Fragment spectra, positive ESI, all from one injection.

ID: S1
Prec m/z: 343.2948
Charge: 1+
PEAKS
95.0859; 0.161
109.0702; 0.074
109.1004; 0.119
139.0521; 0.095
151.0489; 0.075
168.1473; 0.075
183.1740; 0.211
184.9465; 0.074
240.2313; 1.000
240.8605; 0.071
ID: The ion is C19H39N2O3+. (p = 1.00). tR 321 s.
Peaks: 95.0859 = C7H11+; 109.1004 = C8H13+; 183.1740 = C12H23O+; 240.2313 = C15H30NO+

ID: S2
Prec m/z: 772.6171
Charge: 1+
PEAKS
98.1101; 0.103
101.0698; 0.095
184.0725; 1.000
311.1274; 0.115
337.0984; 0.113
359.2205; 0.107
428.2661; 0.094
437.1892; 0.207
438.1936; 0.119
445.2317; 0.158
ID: Lipid: PC O-36:2 (C44H86NO7P, [M+H]+). tR 381 s.

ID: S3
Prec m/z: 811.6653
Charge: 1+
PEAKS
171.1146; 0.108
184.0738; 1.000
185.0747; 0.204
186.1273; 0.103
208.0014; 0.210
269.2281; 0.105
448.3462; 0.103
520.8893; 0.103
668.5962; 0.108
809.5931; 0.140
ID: Lipid: SM 42:3;O2 (C47H91N2O6P, [M+H]+). tR 599 s.
Peaks: 186.1273 = C13H16N+; 269.2281 = C20H29+; 668.5962 = C44H78NO3+

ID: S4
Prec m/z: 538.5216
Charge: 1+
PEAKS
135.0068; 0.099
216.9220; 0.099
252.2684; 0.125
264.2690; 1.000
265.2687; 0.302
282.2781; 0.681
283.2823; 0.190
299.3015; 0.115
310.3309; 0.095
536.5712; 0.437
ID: Head-group and chain ions give ceramide: Cer 18:1;O2/16:0, C34H67NO3, [M+H]+. tR 750 s.
Peaks: 252.2684 = C17H34N+; 264.2690 = C18H34N+; 282.2781 = C18H36NO+

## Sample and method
Source: Homo sapiens
Mass spectrometer: maXis
Method: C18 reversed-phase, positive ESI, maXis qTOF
Material: sputum
Project: Cross Sectional CF Sputum Samples
MassIVE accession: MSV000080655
